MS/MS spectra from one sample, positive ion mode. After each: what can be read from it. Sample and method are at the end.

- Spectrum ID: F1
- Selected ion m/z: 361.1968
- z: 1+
114.092[8%] [C6H12NO+]
127.040[11%] [C6H7O3+]
138.091[3%]
152.056[8%] [C4H10NO5+]
156.065[5%] [C7H10NO3+]
180.102[5%] [C10H14NO2+]
198.113[19%] [C10H16NO3+]
216.123[100%] [C10H18NO4+]
217.126[9%]
218.128[3%]
//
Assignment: C16H29N2O7+ fits the precursor and fragments; [M+H]+ of C16H28N2O7. Structure not assigned. RT 2.9 min.

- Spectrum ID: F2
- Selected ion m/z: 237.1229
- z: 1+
86.097[2%]
103.055[6%]
107.050[2%]
110.027[2%]
120.081[100%] [C8H10N+]
121.085[10%]
129.102[3%]
131.050[4%]
149.061[3%]
166.087[12%] [C9H12NO2+ (C3H5NO lost)]
//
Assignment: Ion C12H17N2O3+, likely [M+H]+ of C12H16N2O3; structure open. Likely class: Carboxylic acids and derivatives. Estimated probability 0.97. RT 3.0 min.
Ranked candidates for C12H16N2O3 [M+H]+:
  2-(ethylcarbamoylamino)-3-phenylpropanoic acid, CCNC(=O)NC(Cc1ccccc1)C(=O)O, p=0.14
  Ala-phe, CC(N)C(=O)NC(Cc1ccccc1)C(=O)O, p=0.11
  beta-Ala-Phe, NCCC(=O)NC(Cc1ccccc1)C(=O)O, p=0.05
  other, p=0.70

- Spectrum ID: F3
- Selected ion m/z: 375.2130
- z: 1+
86.098[4%]
127.039[6%] [C6H7O3+]
128.106[9%]
136.077[2%]
156.066[4%] [C7H10NO3+]
198.111[2%]
212.128[12%] [C11H18NO3+]
213.130[2%]
230.138[100%] [C11H20NO4+]
231.140[10%]
//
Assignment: The ion is C17H31N2O7+. Possibly formed in the source. Estimated probability 0.90. RT 3.3 min.

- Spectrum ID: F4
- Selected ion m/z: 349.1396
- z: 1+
118.065[17%] [C8H8N+]
120.081[10%] [C8H10N+]
132.081[44%] [C9H10N+]
136.076[14%] [C8H10NO+]
144.080[30%] [C10H10N+]
146.060[100%] [C9H8NO+]
147.062[10%]
170.060[10%] [C11H8NO+]
188.070[71%] [C11H10NO2+]
303.133[9%]
//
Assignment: Ion C17H21N2O6+, likely [M+H]+ of C17H20N2O6; structure open. Estimated probability 0.86. RT 3.4 min.

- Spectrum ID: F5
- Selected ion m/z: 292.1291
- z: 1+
91.055[20%] [C7H7+]
119.050[22%] [C8H7O+]
120.081[15%] [C8H10N+]
130.065[11%] [C9H8N+]
136.076[99%] [C8H10NO+]
144.081[10%] [C10H10N+]
146.060[53%] [C9H8NO+]
159.092[19%] [C10H11N2+]
170.060[10%] [C11H8NO+]
188.070[100%] [C11H10NO2+]
//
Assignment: The ion is C14H18N3O4+. Likely class: Carboxylic acids and derivatives. Estimated probability 0.99. RT 3.4 min.
Ranked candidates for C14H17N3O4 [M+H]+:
  NC(CO)C(=O)NC(Cc1c[nH]c2ccccc12)C(=O)O, p=0.30
  Trp-Ser, NC(Cc1c[nH]c2ccccc12)C(=O)NC(CO)C(=O)O, p=0.03
  other, p=0.67

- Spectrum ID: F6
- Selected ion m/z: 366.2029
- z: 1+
84.081[20%] [C5H10N+]
86.099[15%]
110.072[34%] [C5H8N3+]
120.081[100%] [C8H10N+]
129.102[20%] [C6H13N2O+]
130.086[19%] [C6H12NO2+]
136.075[43%] [C8H10NO+]
166.085[21%]
173.091[21%]
178.131[10%]
//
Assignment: Ion C18H28N3O5+, likely [M+H]+ of C18H27N3O5; structure open. Estimated probability 0.93. RT 3.4 min.

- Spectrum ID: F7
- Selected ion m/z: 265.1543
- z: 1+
93.071[1%]
103.055[13%] [C8H7+]
104.054[2%]
110.072[2%]
116.071[13%] [C5H10NO2+]
120.081[100%] [C8H10N+]
121.084[8%]
131.049[2%]
149.059[1%]
166.086[9%] [C9H12NO2+ (C5H9NO lost)]
//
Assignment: Ion C14H21N2O3+, likely [M+H]+ of C14H20N2O3; structure open. Likely class: Carboxylic acids and derivatives. Estimated probability 0.99. RT 3.6 min.

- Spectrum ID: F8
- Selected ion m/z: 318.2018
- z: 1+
86.097[32%] [C5H12N+]
114.091[16%] [C6H12NO+]
116.069[8%]
120.080[15%] [C8H10N+]
129.103[11%] [C6H13N2O+]
143.118[5%] [C7H15N2O+]
159.112[100%] [C7H15N2O2+]
160.115[9%]
173.090[5%]
173.128[16%] [C8H17N2O2+]
//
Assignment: Ion C14H28N3O5+, likely [M+H]+ of C14H27N3O5; structure open. Estimated probability 0.95. RT 3.6 min.
Ranked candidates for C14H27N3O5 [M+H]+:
  Ser-Val-Leu, CC(C)CC(NC(=O)C(NC(=O)C(N)CO)C(C)C)C(=O)O, p=0.13
  Ser-Val-Ile, CCC(C)C(NC(=O)C(NC(=O)C(N)CO)C(C)C)C(=O)O, p=0.07
  other, p=0.80

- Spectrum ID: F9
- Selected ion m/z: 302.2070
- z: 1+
84.081[15%] [C5H10N+]
86.097[51%] [C5H12N+]
110.071[12%]
116.071[11%] [C5H10NO2+]
129.102[35%] [C6H13N2O+]
130.086[17%] [C6H12NO2+]
143.118[100%] [C7H15N2O+]
144.080[19%]
159.089[11%]
253.165[21%]
//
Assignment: Ion C14H28N3O4+, likely [M+H]+ of C14H27N3O4; structure open. Estimated probability 0.94. RT 3.6 min.

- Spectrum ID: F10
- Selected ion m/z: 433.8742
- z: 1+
86.097[12%]
120.081[8%]
219.937[10%]
233.953[17%]
260.964[66%]
271.933[12%] [C10H9BrS2+•]
289.941[33%]
374.837[17%] [C12H5BrClOS3+ (C2H5NO lost)]
387.869[100%] [C13H8BrClNS3+ (CH2O2 lost)]
388.872[7%]
//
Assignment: The ion is C14H10BrClNO2S3+. Likely class: Carboxylic acids and derivatives. Estimated probability 1.00. RT 3.7 min.

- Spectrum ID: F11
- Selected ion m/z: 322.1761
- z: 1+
84.080[15%] [C5H10N+]
86.098[18%]
110.072[11%] [C5H8N3+]
116.069[6%]
120.081[100%] [C8H10N+]
121.084[6%]
129.102[93%] [C6H13N2O+]
130.087[7%] [C6H12NO2+]
166.086[13%] [C9H12NO2+]
175.120[7%]
//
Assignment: Ion C16H24N3O4+, likely [M+H]+ of C16H23N3O4; structure open. Estimated probability 0.97. RT 3.8 min.

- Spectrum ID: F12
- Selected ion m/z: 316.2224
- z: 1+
86.097[100%] [C5H12N+]
110.073[7%]
120.080[7%] [C8H10N+]
130.064[7%]
132.102[7%] [C6H14NO2+]
146.061[21%] [C9H8NO+]
157.134[40%] [C8H17N2O+]
158.136[6%]
188.070[62%]
189.075[9%]
//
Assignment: Ion C15H30N3O4+, likely [M+H]+ of C15H29N3O4; structure open. Estimated probability 0.97. RT 4.0 min.
Ranked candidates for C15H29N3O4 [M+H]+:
  Leu-Ala-Leu, CC(C)CC(N)C(=O)NC(C)C(=O)NC(CC(C)C)C(=O)O, p=0.13
  Leu-Ala-Ile, CCC(C)C(NC(=O)C(C)NC(=O)C(N)CC(C)C)C(=O)O, p=0.04
  Ile-Ala-Leu, CCC(C)C(N)C(=O)NC(C)C(=O)NC(CC(C)C)C(=O)O, p=0.04
  Ile-Ala-Ile, CCC(C)C(N)C(=O)NC(C)C(=O)NC(C(=O)O)C(C)CC, p=0.03
  other, p=0.76

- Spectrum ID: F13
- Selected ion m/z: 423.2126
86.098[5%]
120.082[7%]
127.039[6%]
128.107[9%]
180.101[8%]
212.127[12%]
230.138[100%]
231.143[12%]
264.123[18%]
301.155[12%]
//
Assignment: No confident match or formula. RT 4.0 min.

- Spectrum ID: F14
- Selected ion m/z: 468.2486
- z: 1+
120.082[3%]
180.102[4%]
271.143[5%] [C16H19N2O2+]
285.160[21%] [C17H21N2O2+]
286.164[5%]
343.164[22%]
344.173[100%] [C19H24N2O4+•]
345.175[23%]
346.179[3%]
468.249[9%] [C26H34N3O5+ (precursor)]
//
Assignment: The ion is C26H34N3O5+. Possibly formed in the source. Estimated probability 0.94. RT 4.5 min.

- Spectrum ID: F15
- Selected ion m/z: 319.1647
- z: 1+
106.066[11%] [C7H8N+]
132.080[5%] [C9H10N+]
134.060[16%] [C8H8NO+]
135.067[8%]
148.075[100%] [C9H10NO+]
149.080[12%]
166.086[69%] [C9H12NO2+]
167.087[4%]
176.071[17%] [C10H10NO2+]
194.081[58%] [C10H12NO3+]
//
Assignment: Ion C17H23N2O4+, likely [M+H]+ of C17H22N2O4; structure open. Estimated probability 0.88. RT 4.6 min.

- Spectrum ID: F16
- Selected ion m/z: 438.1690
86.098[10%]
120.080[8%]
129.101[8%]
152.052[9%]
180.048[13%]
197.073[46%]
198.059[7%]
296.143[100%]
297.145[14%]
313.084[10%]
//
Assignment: No confident match or formula. RT 4.6 min.

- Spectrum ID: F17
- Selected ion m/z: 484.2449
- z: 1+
152.070[13%]
166.086[16%] [C9H12NO2+]
180.103[8%] [C10H14NO2+]
271.142[13%] [C13H21NO5+•]
299.138[17%] [C14H21NO6+•]
331.166[36%] [C18H23N2O4+]
332.168[9%]
358.150[14%]
359.160[100%] [C19H23N2O5+]
360.162[34%]
//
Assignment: The ion is C26H34N3O6+. Estimated probability 0.98. RT 5.0 min.

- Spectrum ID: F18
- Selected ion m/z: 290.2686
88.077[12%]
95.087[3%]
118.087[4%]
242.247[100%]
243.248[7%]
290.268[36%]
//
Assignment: No annotation. RT 5.4 min.

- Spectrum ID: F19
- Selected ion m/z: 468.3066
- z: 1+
86.097[5%] [C5H12N+]
104.108[17%] [C5H14NO+]
125.000[9%] [C2H6O4P+]
184.073[100%] [C9H12O4+•]
185.076[7%]
285.241[25%]
398.241[50%]
399.245[16%]
409.174[6%]
468.309[7%] [C22H47NO7P+ (precursor)]
//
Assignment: [M+H]+ of LPC 14:0, C22H46NO7P (rule-based lipid annotation). The spectrum gives chain length, not branching or attachment site. RT 6.0 min.

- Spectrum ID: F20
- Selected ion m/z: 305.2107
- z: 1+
81.071[7%]
109.065[12%] [C7H9O+]
111.046[7%]
125.059[8%]
133.102[12%] [C10H13+]
137.060[100%] [C8H9O2+]
138.064[6%]
147.115[8%]
149.096[8%] [C10H13O+]
151.072[5%]
//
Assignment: Ion C19H29O3+, likely [M+H]+ of C19H28O3; structure open. Estimated probability 0.90. RT 6.2 min.
Ranked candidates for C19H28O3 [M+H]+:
  [8]-Shogaol, CCCCCCCC=CC(=O)CCc1ccc(O)c(OC)c1, p=0.13
  other, p=0.87

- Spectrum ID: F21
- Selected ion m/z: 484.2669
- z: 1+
88.040[6%] [C3H6NO2+]
98.985[10%] [H4O4P+]
104.107[7%] [C5H14NO+]
155.010[15%]
173.021[9%] [C3H10O6P+]
184.073[29%] [C9H12O4+•]
299.258[100%] [C18H35O3+]
300.261[19%]
312.253[10%] [C18H34NO3+]
482.324[3%]
//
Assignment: The ion is C21H43NO9P+. Estimated probability 1.00. RT 6.3 min.

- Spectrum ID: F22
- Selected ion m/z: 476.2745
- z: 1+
120.965[6%]
195.003[19%] [C3H9NaO6P+]
299.257[23%]
313.273[51%] [C19H37O3+]
314.280[13%]
353.266[6%] [C19H38NaO4+]
415.221[14%] [C19H37NaO6P+ (C2H7NO lost)]
433.232[100%] [C19H39NaO7P+ (C2H5N lost)]
434.237[20%]
435.239[8%]
//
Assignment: Tentative: LPE 16:0 (C21H44NO7P, [M+Na]+). (lysophosphatidylethanolamine). RT 6.5 min.

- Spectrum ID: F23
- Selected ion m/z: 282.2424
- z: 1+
96.045[6%] [C5H6NO+]
98.060[3%]
109.053[10%] [C6H7NO+•]
110.060[41%] [C6H8NO+]
122.061[4%]
124.075[4%] [C7H10NO+]
236.236[27%]
237.240[5%]
264.232[100%] [C17H30NO+ (H2O lost)]
265.235[16%]
//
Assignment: The ion is C17H32NO2+. Estimated probability 0.99. RT 6.6 min.

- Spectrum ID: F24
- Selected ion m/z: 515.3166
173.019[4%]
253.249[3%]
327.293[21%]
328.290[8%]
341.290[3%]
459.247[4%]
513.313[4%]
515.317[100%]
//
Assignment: No annotation. RT 7.0 min.

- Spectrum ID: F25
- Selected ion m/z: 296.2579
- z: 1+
96.044[3%]
109.053[4%]
110.060[28%] [C6H8NO+]
111.066[3%]
122.060[3%]
124.076[4%] [C7H10NO+]
250.253[14%] [C17H32N+ (CH2O2 lost)]
251.256[4%]
278.247[100%] [C18H32NO+ (H2O lost)]
279.249[16%]
//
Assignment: Ion C18H34NO2+, likely [M+H]+ of C18H33NO2; structure open. Estimated probability 0.82. RT 7.1 min.

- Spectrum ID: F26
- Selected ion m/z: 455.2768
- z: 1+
98.984[40%] [H4O4P+]
155.010[100%] [C3H8O5P+]
173.023[10%]
229.047[6%] [C6H14O7P+]
313.274[5%] [C19H37O3+]
388.245[39%]
389.248[10%]
//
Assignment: Ion C21H44O8P+, likely [M+H]+ of C21H43O8P; structure open. Likely class: Glycerophospholipids. Estimated probability 0.92. RT 7.1 min.

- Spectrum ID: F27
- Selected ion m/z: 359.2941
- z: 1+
95.086[71%] [C7H11+]
107.086[61%] [C8H11+]
109.102[51%] [C8H13+]
121.101[58%] [C9H13+]
135.117[100%] [C10H15+]
147.117[29%] [C11H15+]
149.132[83%] [C11H17+]
163.148[48%] [C12H19+]
189.163[27%] [C14H21+]
359.295[47%] [C24H39O2+ (precursor)]
//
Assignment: The ion is C24H39O2+. Estimated probability 1.00. RT 7.2 min.

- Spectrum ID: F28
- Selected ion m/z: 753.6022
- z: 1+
135.116[8%] [C10H15+]
149.132[12%] [C11H17+]
163.148[9%] [C12H19+]
195.138[11%] [C12H19O2+]
249.186[8%] [C16H25O2+]
263.200[8%] [C17H27O2+]
323.273[10%] [C24H35+]
341.284[19%] [C24H37O+]
359.294[100%] [C24H39O2+]
360.298[28%]
//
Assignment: The ion is C48H81O6+. Likely class: Steroids and steroid derivatives. Estimated probability 1.00. RT 7.2 min.

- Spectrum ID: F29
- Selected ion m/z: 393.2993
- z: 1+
95.086[3%] [C7H11+]
98.985[7%]
152.085[2%]
155.010[5%]
165.087[3%]
375.291[28%] [C24H39O3+ (H2O lost)]
376.292[6%]
393.300[100%] [C24H41O4+ (precursor)]
//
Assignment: Ion C24H41O4+, likely [M+H]+ of C24H40O4; structure open. Estimated probability 0.94. RT 7.5 min.

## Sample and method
Source: Kyphosus vaigiensis
Mass spectrometer: maXis
Study design: Untargeted metabolomics of gut sections from Kyphosus fish fed monodiets of seaweeds (Sargassum, Gracilaria or a mixture) in captivity, compared with wild-caught fish. The design compares diets and gut sections.
Preparation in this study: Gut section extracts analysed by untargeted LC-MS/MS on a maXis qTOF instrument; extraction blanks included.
Material: hindgut
Treatment: Gracilaria diet
Setting: farmed
Title: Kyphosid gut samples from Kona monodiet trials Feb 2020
